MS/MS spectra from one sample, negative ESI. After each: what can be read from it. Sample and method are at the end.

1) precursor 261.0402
65.003 : 1090 (C4HO-)
83.014 : 600 (C4H3O2-)
107.014 : 1090
109.030 : 530 (C6H5O2-)
125.025 : 530 (C6H5O3-)
131.050 : 680 (C9H7O-)
151.004 : 1410
151.040 : 730
155.050 : 950 (C11H7O-)
157.030 : 510
173.061 : 540 (C11H9O2- loss of C2O4)
175.040 : 1851 (C10H7O3- loss of C3H2O3)
191.035 : 510 (C10H7O4- loss of C3H2O2)
199.040 : 3569 (C12H7O3- loss of CH2O3)
217.051 : 700 (C12H9O4- loss of CO2)
243.030 : 10000 (C13H7O5- loss of H2O)
244.033 : 800
261.040 : 8940 (precursor)
Interpretation: Ion formula C13H9O6-; adduct and structure open. Estimated probability 1.00. Energy setting: 27.5.

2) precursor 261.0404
65.003 : 990 (C4HO-)
83.014 : 600 (C4H3O2-)
107.014 : 910
109.030 : 590 (C6H5O2-)
125.025 : 490 (C6H5O3-)
131.051 : 660 (C9H7O-)
151.004 : 1281
151.040 : 680
155.051 : 940 (C11H7O-)
157.030 : 490
175.040 : 1700 (C10H7O3- loss of C3H2O3)
191.035 : 490 (C10H7O4- loss of C3H2O2)
199.040 : 3760 (C12H7O3- loss of CH2O3)
217.051 : 570 (C12H9O4- loss of CO2)
243.030 : 10000 (C13H7O5- loss of H2O)
244.033 : 770
261.040 : 8828 (precursor)
Interpretation: Ion formula C13H9O6-; adduct and structure open. Estimated probability 1.00. Energy setting: 27.5.

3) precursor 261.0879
59.014 : 520 (C2H3O2-)
70.030 : 1010 (C3H4NO-)
72.046 : 410 (C3H6NO-)
74.025 : 10000 (C2H4NO2-)
98.025 : 2510 (C4H4NO2-)
116.036 : 6162 (C4H6NO3-)
128.036 : 690 (C5H6NO3-)
132.046 : 3320 (C8H6NO-)
144.046 : 540 (C9H6NO-)
175.040 : 470 (C10H7O3- loss of C3H6N2O)
199.040 : 1080 (C12H7O3- loss of CH6N2O)
201.067 : 1379 (C11H9N2O2- loss of C2H4O2)
243.030 : 2590
261.088 : 3530 (precursor)
Interpretation: Ion formula C13H13N2O4-; adduct and structure open. Estimated probability 1.00. Energy setting: 27.5.

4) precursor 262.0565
69.035 : 510 (C4H5O-)
70.030 : 620 (C3H4NO-)
71.014 : 480 (C3H3O2-)
85.030 : 5430 (C4H5O2-)
87.045 : 650 (C4H7O2-)
96.046 : 10000 (C5H6NO-)
97.030 : 770 (C5H5O2-)
99.009 : 470 (C4H3O3-)
103.920 : 620
115.040 : 520 (C5H7O3-)
128.036 : 810 (C5H6NO3-)
129.020 : 1500 (C5H5O4-)
142.015 : 1710 (C5H4NO4-)
158.046 : 1960 (C6H8NO4-)
202.036 : 970 (C7H8NO6- loss of C2H4O2)
Interpretation: Ion C9H12NO8-, likely [M-H]- of C9H13NO8; structure open. Estimated probability 0.95. Energy setting: 27.5.
Candidates for C9H13NO8 [M-H]-, with the chance of each: Ascorbalamic acid, O=C(O)C1CC(O)(C2(O)OCC(O)C2O)C(=O)N1, p=0.27; O=C1NC(=O)C(C2OC(CO)C(O)C(O)C2O)O1, p=0.05; something else, p=0.68

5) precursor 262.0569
69.035 : 490 (C4H5O-)
70.030 : 480 (C3H4NO-)
85.030 : 5649 (C4H5O2-)
87.045 : 660 (C4H7O2-)
96.046 : 10000 (C5H6NO-)
97.030 : 770 (C5H5O2-)
99.009 : 560 (C4H3O3-)
112.041 : 410 (C5H6NO2-)
128.035 : 750 (C5H6NO3-)
129.020 : 1200 (C5H5O4-)
141.019 : 470 (C6H5O4-)
142.015 : 1670 (C5H4NO4-)
158.046 : 1960 (C6H8NO4-)
202.036 : 800 (C7H8NO6- loss of C2H4O2)
262.055 : 410 (precursor)
Interpretation: Ion C9H12NO8-, likely [M-H]- of C9H13NO8; structure open. Estimated probability 0.96. Energy setting: 27.5.
Candidates for C9H13NO8 [M-H]-, with the chance of each: Ascorbalamic acid, O=C(O)C1CC(O)(C2(O)OCC(O)C2O)C(=O)N1, p=0.27; O=C1NC(=O)C(C2OC(CO)C(O)C(O)C2O)O1, p=0.05; something else, p=0.68

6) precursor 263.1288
79.019 : 700 (C5H3O-)
111.045 : 280 (C6H7O2-)
124.017 : 120
151.004 : 990
151.040 : 120 (C8H7O3-)
166.064 : 1060 (C9H10O3-•)
194.059 : 2200 (C10H10O4-•)
195.062 : 150
198.054 : 1010
263.129 : 10000 (precursor)
Interpretation: Ion formula C15H19O4-; adduct and structure open. Estimated probability 1.00. Energy setting: 27.5.

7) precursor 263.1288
69.943 : 150
79.019 : 630 (C5H3O-)
111.045 : 270 (C6H7O2-)
124.017 : 120
151.004 : 1070
151.040 : 160 (C8H7O3-)
166.064 : 1190 (C9H10O3-•)
194.059 : 2771 (C10H10O4-•)
195.062 : 170
198.054 : 1170
263.129 : 10000 (precursor)
Interpretation: Ion formula C15H19O4-; adduct and structure open. Estimated probability 1.00. Energy setting: 27.5.

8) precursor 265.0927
58.006 : 470
59.014 : 10000 (C2H3O2-)
71.014 : 5850 (C3H3O2-)
72.993 : 620 (C2HO3-)
85.030 : 5322 (C4H5O2-)
87.009 : 410 (C3H3O3-)
89.025 : 6792 (C3H5O3-)
101.025 : 3430 (C4H5O3-)
113.025 : 2450 (C5H5O3-)
119.035 : 2771 (C4H7O4-)
134.047 : 6890
143.035 : 530 (C6H7O4-)
179.056 : 800 (C6H11O6- loss of C4H6O2)
265.093 : 2360 (precursor)
Interpretation: Ion C10H17O8-, likely [M-H]- of C10H18O8; structure open. Likely class: Organooxygen compounds. Estimated probability 0.97. Energy setting: 27.5.
Candidates for C10H18O8 [M-H]-, with the chance of each: CC(C)(OC1OC(CO)C(O)C(O)C1O)C(=O)O, p=0.23; something else, p=0.77

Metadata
Study organism: Hypericum longistylum
Acquired on: Q Exactive
Project: Reference metabolome of Hypericum longistylum, several tissues, redundant spectra removed
